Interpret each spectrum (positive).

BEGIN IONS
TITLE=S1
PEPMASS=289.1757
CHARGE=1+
144.102 100 C7H14NO2+
258.113 62
72.082 32 C4H10N+
118.087 21 C5H12NO2+
243.149 13
244.097 12
81.034 10 C5H5O+
271.109 10
172.098 9 C8H14NO3+
209.045 9
END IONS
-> Likely formula C13H24N2O5 ([M+H]+, ion C13H25N2O5+). Likely class: Carboxylic acids and derivatives. Estimated probability 0.97. RT 8.0 min.

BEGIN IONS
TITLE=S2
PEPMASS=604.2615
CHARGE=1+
245.114 100 C10H17N2O5+
70.066 71 C4H8N+
120.081 31 C8H10N+
86.097 10 C5H12N+
110.072 7 C5H8N3+
227.104 6 C10H15N2O4+
116.071 6 C5H10NO2+
72.082 4 C4H10N+
84.045 3
213.124 3
END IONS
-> Composition C28H38N5O10+; not identified further. Estimated probability 0.99. RT 8.0 min.

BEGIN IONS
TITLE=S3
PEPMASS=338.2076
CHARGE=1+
320.198 100 C17H26N3O3+ (H2O lost)
292.119 29
338.207 19 C17H28N3O4+ (precursor)
228.103 13 C14H14NO2+
148.076 12 C9H10NO+
70.066 11 C4H8N+
175.124 10 C11H15N2+
126.056 9 C6H8NO2+
120.081 8 C8H10N+
194.082 8 C10H12NO3+
END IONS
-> Likely formula C17H27N3O4 ([M+H]+, ion C17H28N3O4+). Estimated probability 0.83. RT 8.1 min.

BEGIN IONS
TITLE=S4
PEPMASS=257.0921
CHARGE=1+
257.092 100 C14H13N2O3+ (precursor)
98.061 41 C5H8NO+
126.056 35 C6H8NO2+
229.098 31 C13H13N2O2+ (CO lost)
239.083 27 C14H11N2O2+ (H2O lost)
211.088 20 C13H11N2O+ (CH2O2 lost)
197.081 17
211.145 16
98.097 13
144.102 9
END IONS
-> Composition C14H13N2O3+; not identified further. Estimated probability 0.98. RT 8.1 min.

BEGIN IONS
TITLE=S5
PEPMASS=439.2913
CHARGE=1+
211.145 100 C11H19N2O2+
86.097 53 C5H12N+
183.150 47 C10H19N2O+
70.066 41 C4H8N+
116.071 21 C5H10NO2+
326.209 9 C16H28N3O4+
229.156 8 C11H21N2O3+
324.229 8 C17H30N3O3+
213.124 8 C10H17N2O3+
72.082 5 C4H10N+
END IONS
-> Likely formula C22H38N4O5 ([M+H]+, ion C22H39N4O5+). Likely class: Polypeptides. Estimated probability 0.96. RT 8.1 min.
Chance of each structure for C22H38N4O5 [M+H]+: CC(C)CC(N)C(=O)N1CCCC1C(=O)NC(CC(C)C)C(=O)N1CCCC1C(=O)O (in silico) 0.07 | CCC(C)C(N)C(=O)N1CCCC1C(=O)NC(CC(C)C)C(=O)N1CCCC1C(=O)O (in silico) 0.04 | CCC(C)C(NC(=O)C1CCCN1C(=O)C(N)CC(C)C)C(=O)N1CCCC1C(=O)O (in silico) 0.03 | none of these 0.86

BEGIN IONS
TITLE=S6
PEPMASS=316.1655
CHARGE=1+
316.167 100 C17H22N3O3+ (precursor)
86.097 16 C5H12N+
270.161 14 C16H20N3O+ (CH2O2 lost)
157.134 10 C8H17N2O+
158.118 6 C8H16NO2+
178.087 5 C10H12NO2+
203.140 4
185.129 4 C9H17N2O2+
229.087 2 C14H13O3+ (C3H9N3 lost)
132.102 2 C6H14NO2+
END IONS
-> Likely formula C17H21N3O3 ([M+H]+, ion C17H22N3O3+). Estimated probability 0.96. RT 8.0 min.

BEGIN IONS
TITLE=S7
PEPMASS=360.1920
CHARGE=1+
70.066 100 C4H8N+
217.134 83 C13H17N2O+
144.102 82 C7H14NO2+
263.140 42 C14H19N2O3+ (C5H7NO lost)
86.097 35 C5H12N+
272.092 27 C15H14NO4+ (C4H12N2 lost)
116.071 19 C5H10NO2+
245.129 14 C14H17N2O2+
360.192 13 C19H26N3O4+ (precursor)
230.082 11 C13H12NO3+
END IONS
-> Composition C19H26N3O4+; not identified further. Estimated probability 1.00. RT 8.1 min.

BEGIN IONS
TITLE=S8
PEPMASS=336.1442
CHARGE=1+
86.097 100 C5H12N+
336.148 20 C17H22NO6+ (precursor)
166.087 19 C9H12NO2+
223.109 19
147.092 12
120.081 12 C8H10N+
171.113 10
177.103 6
276.135 5
143.118 5
END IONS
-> Composition C17H22NO6+; not identified further. This ion alone may not settle the call. Estimated probability 0.92. RT 8.0 min.

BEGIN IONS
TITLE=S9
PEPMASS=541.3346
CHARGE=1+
229.156 100 C11H21N2O3+
214.119 67 C9H16N3O3+
70.066 43 C4H8N+
72.082 20 C4H10N+
86.097 8 C5H12N+
197.093 7 C9H13N2O3+
116.071 5 C5H10NO2+
186.125 4 C8H16N3O2+
328.224 4
268.166 3
END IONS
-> Likely formula C25H44N6O7 ([M+H]+, ion C25H45N6O7+). Estimated probability 0.98. RT 8.0 min.

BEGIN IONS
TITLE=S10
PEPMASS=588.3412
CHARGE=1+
213.124 100 C10H17N2O3+
70.066 69 C4H8N+
86.097 25 C5H12N+
116.071 21 C5H10NO2+
263.141 18 C14H19N2O3+
235.145 16 C13H19N2O2+
348.191 16
72.082 11 C4H10N+
229.156 11 C11H21N2O3+
110.072 7 C5H8N3+
END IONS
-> Likely formula C30H45N5O7 ([M+H]+, ion C30H46N5O7+). Likely class: Polypeptides. Estimated probability 0.92. RT 8.0 min.
Chance of each structure for C30H45N5O7 [M+H]+: CCC(C)C(NC(=O)C(NC(=O)C(N)Cc1ccc(O)cc1)C(C)C)C(=O)N1CCCC1C(=O)N1CCCC1C(=O)O (in silico) 0.14 | CC(C)CC(NC(=O)C(NC(=O)C(N)Cc1ccc(O)cc1)C(C)C)C(=O)N1CCCC1C(=O)N1CCCC1C(=O)O (in silico) 0.07 | none of these 0.79

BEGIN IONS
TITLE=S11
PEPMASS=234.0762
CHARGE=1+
234.077 100 C12H12NO4+ (precursor)
188.071 78 C11H10NO2+ (CH2O2 lost)
216.103 47
175.087 45
206.118 33
71.050 27 C4H7O+
120.081 26 C8H10N+
216.065 24
80.050 21 C5H6N+
206.082 17 C11H12NO3+ (CO lost)
END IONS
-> Composition C12H12NO4+; not identified further. Estimated probability 0.91. RT 8.1 min.

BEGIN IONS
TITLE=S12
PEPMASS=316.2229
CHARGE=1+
157.134 100 C8H17N2O+
86.097 98 C5H12N+
185.129 13 C9H17N2O2+
199.181 11 C11H23N2O+
210.114 7
204.124 6 C9H18NO4+
158.118 6 C8H16NO2+
220.098 5
70.066 5 C4H8N+
132.103 5 C6H14NO2+
END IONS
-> Likely formula C15H29N3O4 ([M+H]+, ion C15H30N3O4+). Estimated probability 0.96. RT 8.1 min.
Chance of each structure for C15H29N3O4 [M+H]+: Ala-Ile-Ile, CCC(C)C(NC(=O)C(NC(=O)C(C)N)C(C)CC)C(=O)O 0.08 | Ala-Ile-Leu, CCC(C)C(NC(=O)C(C)N)C(=O)NC(CC(C)C)C(=O)O 0.06 | Ala-Leu-Ile, CCC(C)C(NC(=O)C(CC(C)C)NC(=O)C(C)N)C(=O)O 0.05 | Ala-Leu-Leu, CC(C)CC(NC(=O)C(CC(C)C)NC(=O)C(C)N)C(=O)O 0.03 | none of these 0.78

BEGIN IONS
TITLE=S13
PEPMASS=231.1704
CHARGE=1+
183.113 100 C9H15N2O2+ (C2H8O lost)
86.097 43 C5H12N+
72.082 30 C4H10N+
120.081 28 C8H10N+
84.045 15 C4H6NO+
160.134 13 C8H18NO2+ (C3H5NO lost)
186.092 12
155.118 7 C8H15N2O+ (C3H8O2 lost)
157.134 7 C8H17N2O+ (C3H6O2 lost)
144.103 6 C7H14NO2+ (C4H9NO lost)
END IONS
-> Likely formula C11H22N2O3 ([M+H]+, ion C11H23N2O3+). Likely class: Carboxylic acids and derivatives. Estimated probability 0.96. RT 8.1 min.

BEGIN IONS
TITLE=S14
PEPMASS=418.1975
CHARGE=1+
213.124 100 C10H17N2O3+
178.087 100 C10H12NO2+
70.066 57 C4H8N+
146.082 32 C6H12NO3+
86.097 28 C5H12N+
116.071 18 C5H10NO2+
275.140 16 C15H19N2O3+
418.201 15 C21H28N3O6+ (precursor)
259.166 12 C12H23N2O4+
98.061 11 C5H8NO+
END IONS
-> Likely formula C21H27N3O6 ([M+H]+, ion C21H28N3O6+). Estimated probability 1.00. RT 8.0 min.

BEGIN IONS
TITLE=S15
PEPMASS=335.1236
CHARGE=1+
86.097 100 C5H12N+
192.102 92 C11H14NO2+
178.087 72 C10H12NO2+
70.066 71 C4H8N+
120.081 23 C8H10N+
116.071 22 C5H10NO2+
289.120 20 C15H17N2O4+ (CH2O2 lost)
166.087 20 C9H12NO2+
147.092 20 C9H11N2+
317.087 19
END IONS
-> Best ion formula, uncertain: C16H19N2O6+. Estimated probability 0.72. RT 8.0 min.

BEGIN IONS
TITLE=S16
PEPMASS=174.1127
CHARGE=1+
86.097 100 C5H12N+ (C3H4O3 lost)
128.107 86 C7H14NO+ (CH2O2 lost)
132.102 32 C6H14NO2+ (C2H2O lost)
174.113 8 C8H16NO3+ (precursor)
156.102 3
69.071 2
128.072 2
129.111 2
87.101 1
72.045 1
END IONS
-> Composition C8H16NO3+; not identified further. Likely class: Carboxylic acids and derivatives. Estimated probability 1.00. RT 8.0 min.

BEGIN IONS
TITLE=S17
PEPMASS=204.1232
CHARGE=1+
86.097 100 C5H12N+
158.118 85 C8H16NO2+ (CH2O2 lost)
132.102 13 C6H14NO2+ (C3H4O2 lost)
102.056 4 C4H8NO2+
60.045 3
159.122 2
126.056 2
163.018 2
136.076 2
97.029 2
END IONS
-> Composition C9H18NO4+; not identified further. Likely class: Carboxylic acids and derivatives. Estimated probability 1.00. RT 8.0 min.

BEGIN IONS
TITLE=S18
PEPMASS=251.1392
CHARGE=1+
211.145 100
251.141 74 C13H19N2O3+ (precursor)
86.097 51 C5H12N+
165.103 36 C9H13N2O+ (C4H6O2 lost)
233.045 22
205.134 21 C12H17N2O+ (CH2O2 lost)
233.130 15 C13H17N2O2+ (H2O lost)
205.100 7
215.119 6 C13H15N2O+ (2 H2O lost)
70.066 5 C4H8N+
END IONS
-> Likely formula C13H18N2O3 ([M+H]+, ion C13H19N2O3+). Estimated probability 0.85. RT 8.1 min.

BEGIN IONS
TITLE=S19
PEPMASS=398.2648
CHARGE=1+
239.176 100 C13H23N2O2+
70.066 22 C4H8N+
86.097 16 C5H12N+
126.092 15 C7H12NO+
255.114 11
281.151 9 C14H21N2O4+
142.123 9 C8H16NO+
241.156 8 C12H21N2O3+
128.071 8 C6H10NO2+
72.082 7 C4H10N+
END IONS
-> Likely formula C20H35N3O5 ([M+H]+, ion C20H36N3O5+). Estimated probability 0.97. RT 8.0 min.

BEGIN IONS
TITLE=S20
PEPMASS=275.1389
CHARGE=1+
275.141 100 C15H19N2O3+ (precursor)
212.071 83 C13H10NO2+ (C2H9NO lost)
70.066 65 C4H8N+
86.097 37 C5H12N+
116.071 29 C5H10NO2+
198.055 26 C12H8NO2+ (C3H11NO lost)
149.060 26 C9H9O2+
147.092 25 C9H11N2+
132.102 24 C6H14NO2+
230.082 22 C13H12NO3+ (C2H7N lost)
END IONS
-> Composition C15H19N2O3+; not identified further. Estimated probability 0.97. RT 8.0 min.

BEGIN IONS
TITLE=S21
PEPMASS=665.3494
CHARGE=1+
245.114 100 C10H17N2O5+
70.066 89 C4H8N+
86.097 64 C5H12N+
72.082 36 C4H10N+
280.166 15
185.166 10 C10H21N2O+
110.072 10 C5H8N3+
116.071 10 C5H10NO2+
227.104 8
120.081 7 C8H10N+
END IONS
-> Likely formula C31H48N6O10 ([M+H]+, ion C31H49N6O10+). Estimated probability 0.96. RT 8.2 min.

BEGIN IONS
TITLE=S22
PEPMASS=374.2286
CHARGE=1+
86.097 100 C5H12N+
144.102 57 C7H14NO2+
215.140 53 C10H19N2O3+
102.056 30 C4H8NO2+
245.129 19 C14H17N2O2+
70.066 12 C4H8N+
356.158 12
243.135 8 C11H19N2O4+
96.045 6 C5H6NO+
199.181 6 C11H23N2O+
END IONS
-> Likely formula C17H31N3O6 ([M+H]+, ion C17H32N3O6+). Estimated probability 1.00. RT 8.1 min.

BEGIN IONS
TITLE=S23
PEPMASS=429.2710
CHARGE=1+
86.097 100 C5H12N+
70.066 69 C4H8N+
185.093 48 C8H13N2O3+
167.082 31 C8H11N2O2+
268.174 26
173.129 19 C8H17N2O2+
201.124 18 C9H17N2O3+
157.098 17 C7H13N2O2+
154.087 16 C8H12NO2+
116.071 13 C5H10NO2+
END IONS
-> Likely formula C20H36N4O6 ([M+H]+, ion C20H37N4O6+). Estimated probability 0.91. RT 8.0 min.

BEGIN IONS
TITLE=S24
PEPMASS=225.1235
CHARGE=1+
165.103 100 C9H13N2O+ (C2H4O2 lost)
147.092 45 C9H11N2+ (C2H6O3 lost)
225.124 18 C11H17N2O3+ (precursor)
207.114 6 C11H15N2O2+ (H2O lost)
183.114 5 C9H15N2O2+ (C2H2O lost)
141.066 4 C6H9N2O2+ (C5H8O lost)
70.066 3
197.129 3
113.072 3
166.106 2
END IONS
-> Composition C11H17N2O3+; not identified further. Estimated probability 1.00. RT 8.0 min.

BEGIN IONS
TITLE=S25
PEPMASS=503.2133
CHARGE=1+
245.114 100 C10H17N2O5+
70.066 91 C4H8N+
264.143 16
263.139 14 C14H19N2O3+
263.176 13 C15H23N2O2+
231.114 8 C13H15N2O2+
120.081 7 C8H10N+
86.097 6 C5H12N+
116.071 5 C5H10NO2+
227.103 4
END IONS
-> Composition C24H31N4O8+; not identified further. Estimated probability 1.00. RT 8.0 min.

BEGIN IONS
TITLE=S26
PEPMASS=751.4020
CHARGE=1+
376.188 100 C19H26N3O5+
279.135 81 C14H19N2O4+
70.066 31 C4H8N+
511.218 28 C21H31N6O9+
263.140 17 C14H19N2O3+
235.145 15 C13H19N2O2+
622.250 11
86.097 10 C5H12N+
126.055 8 C6H8NO2+
195.113 8 C10H15N2O2+
END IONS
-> Likely formula C39H54N6O9 ([M+H]+, ion C39H55N6O9+). Likely class: Polypeptides. Estimated probability 0.92. RT 8.2 min.
Chance of each structure for C39H54N6O9 [M+H]+: CCC(C)C(NC(=O)C(NC(=O)C(N)Cc1ccc(O)cc1)C(C)C)C(=O)N1CCCC1C(=O)N1CCCC1C(=O)NC(Cc1ccc(O)cc1)C(=O)O (in silico) 0.07 | CC(C)CC(NC(=O)C(NC(=O)C(N)Cc1ccc(O)cc1)C(C)C)C(=O)N1CCCC1C(=O)N1CCCC1C(=O)NC(Cc1ccc(O)cc1)C(=O)O (in silico) 0.06 | none of these 0.87

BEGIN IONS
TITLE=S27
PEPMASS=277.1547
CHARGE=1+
136.076 100 C8H10NO+
86.097 53 C5H12N+
204.139 32
249.160 30 C14H21N2O2+ (CO lost)
277.156 30 C15H21N2O3+ (precursor)
107.050 16 C7H7O+
171.113 13 C8H15N2O2+
232.134 8 C14H18NO2+ (CH3NO lost)
114.092 4
137.080 3
END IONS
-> [M+H]+ of Cyclo(Tyr-Leu) (C15H20N2O3); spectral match. C(c1ccc(O)cc1)C1NC(=O)C(CC(C)C)NC1=O Isomers are not excluded. Class: Organic acids and derivatives > Carboxylic acids and derivatives. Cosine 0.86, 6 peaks. RT 8.0 min.

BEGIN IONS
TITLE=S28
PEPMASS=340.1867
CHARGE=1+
116.071 100 C5H10NO2+
197.129 26 C10H17N2O2+
70.066 15 C4H8N+
86.097 9 C5H12N+
84.045 2
141.067 2
129.067 2
225.124 1
117.075 1
317.131 1
END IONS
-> Composition C16H26N3O5+; not identified further. Estimated probability 1.00. RT 8.1 min.

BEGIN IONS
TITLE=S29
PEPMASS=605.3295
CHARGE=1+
70.066 100 C4H8N+
279.135 86 C14H19N2O4+
214.120 56 C9H16N3O3+
245.114 32 C10H17N2O5+
72.082 22 C4H10N+
246.117 17 C17H14N2+•
86.097 12 C5H12N+
120.081 11 C8H10N+
197.093 8 C9H13N2O3+
116.071 7 C5H10NO2+
END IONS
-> Likely formula C29H44N6O8 ([M+H]+, ion C29H45N6O8+). Likely class: Polypeptides. Estimated probability 0.98. RT 8.0 min.

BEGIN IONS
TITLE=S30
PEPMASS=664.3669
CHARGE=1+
244.130 100 C10H18N3O4+
70.066 35 C4H8N+
86.097 35 C5H12N+
72.082 23 C4H10N+
147.077 21 C5H11N2O3+
280.166 9 C14H22N3O3+
227.103 8 C10H15N2O4+
110.072 5 C5H8N3+
116.071 5 C5H10NO2+
213.124 4 C10H17N2O3+
END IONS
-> Composition C31H50N7O9+; not identified further. Estimated probability 0.92. RT 8.0 min.

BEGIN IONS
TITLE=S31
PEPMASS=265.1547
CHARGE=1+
72.082 100 C4H10N+
166.087 15 C9H12NO2+ (C5H9NO lost)
265.156 12 C14H21N2O3+ (precursor)
120.081 8 C8H10N+
55.055 6 C4H7+
248.128 4
177.055 3
248.096 3
81.035 2
73.085 2
END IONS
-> Composition C14H21N2O3+; not identified further. Estimated probability 1.00. RT 8.2 min.

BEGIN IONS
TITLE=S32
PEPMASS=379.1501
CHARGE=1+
186.077 100 C8H12NO4+
168.066 59 C8H10NO3+
361.140 41 C18H21N2O6+ (H2O lost)
315.135 32 C17H19N2O4+ (CH2O2 + H2O lost)
333.146 26 C17H21N2O5+ (CH2O2 lost)
70.066 9 C4H8N+
158.082 7 C7H12NO3+
166.087 6 C9H12NO2+
86.097 5 C5H12N+
72.082 5 C4H10N+
END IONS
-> Likely formula C18H22N2O7 ([M+H]+, ion C18H23N2O7+). Likely class: Carboxylic acids and derivatives. Estimated probability 0.96. RT 8.2 min.

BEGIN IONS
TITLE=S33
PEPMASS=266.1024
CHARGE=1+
248.093 100 C13H14NO4+ (H2O lost)
154.087 58 C8H12NO2+
266.103 48 C13H16NO5+ (precursor)
123.081 44 C8H11O+
148.040 38 C8H6NO2+
220.097 33 C12H14NO3+ (CH2O2 lost)
248.129 21
116.071 19 C5H10NO2+
72.082 13 C4H10N+
120.082 12 C8H10N+
END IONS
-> Likely formula C13H15NO5 ([M+H]+, ion C13H16NO5+). Likely class: Carboxylic acids and derivatives. Estimated probability 0.95. RT 8.0 min.

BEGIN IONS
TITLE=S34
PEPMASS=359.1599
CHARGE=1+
150.092 100 C9H12NO+
359.160 60 C19H23N2O5+ (precursor)
86.097 44 C5H12N+
70.066 27 C4H8N+
341.178 26
116.071 24 C5H10NO2+
176.071 19 C10H10NO2+
201.124 15 C9H17N2O3+
313.162 12
311.170 11
END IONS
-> Composition C19H23N2O5+; not identified further. This ion alone may not settle the call. Estimated probability 0.93. RT 8.2 min.

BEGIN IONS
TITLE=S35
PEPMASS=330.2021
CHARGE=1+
86.097 100 C5H12N+
216.103 40 C13H14NO2+
312.126 25
72.082 24 C4H10N+
97.029 18 C5H5O2+
215.119 17 C13H15N2O+
70.066 16 C4H8N+
189.124 15 C8H17N2O3+
185.166 13 C10H21N2O+
81.034 13 C5H5O+
END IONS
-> Composition C15H28N3O5+; not identified further. This ion alone may not settle the call. Estimated probability 0.94. RT 8.0 min.

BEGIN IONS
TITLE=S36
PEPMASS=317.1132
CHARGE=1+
317.115 100 C16H17N2O5+ (precursor)
271.108 31 C15H15N2O3+ (CH2O2 lost)
86.097 18
178.087 12 C10H12NO2+
273.125 10 C15H17N2O3+ (CO2 lost)
299.117 7
132.081 7 C9H10N+
166.087 5 C9H12NO2+
193.087 4 C11H13O3+
70.066 4 C4H8N+
END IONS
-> Best ion formula, uncertain: C16H17N2O5+. Estimated probability 0.82. RT 8.1 min.

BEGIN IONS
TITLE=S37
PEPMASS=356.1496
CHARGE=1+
356.151 100 C20H22NO5+ (precursor)
279.126 19 C18H17NO2+•
236.108 19 C16H14NO+
86.097 15 C5H12N+
70.066 13 C4H8N+
140.144 10
280.134 10 C18H18NO2+ (C2H4O3 lost)
251.132 8 C17H17NO+•
212.148 7
310.186 6
END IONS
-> Best formula C20H21NO5 as [M+H]+; not identified further. RT 8.0 min.

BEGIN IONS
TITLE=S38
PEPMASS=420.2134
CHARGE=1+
263.140 100 C14H19N2O3+
70.066 98 C4H8N+
130.087 63 C6H12NO2+
291.114 39 C18H15N2O2+
420.215 25 C21H30N3O6+ (precursor)
86.097 14 C5H12N+
72.082 12 C4H10N+
224.078 11
98.061 10 C5H8NO+
110.072 9 C5H8N3+
END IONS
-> Likely formula C21H29N3O6 ([M+H]+, ion C21H30N3O6+). Estimated probability 0.98. RT 8.0 min.

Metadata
Source given for the study: cereal vinegar sediment (food)
Instrument: Q Exactive HF-X
Material: cereal vinegar sediment
Extract: 80% methanol
Method: positive mode, HSS T3, Q Exactive HF-X
Project: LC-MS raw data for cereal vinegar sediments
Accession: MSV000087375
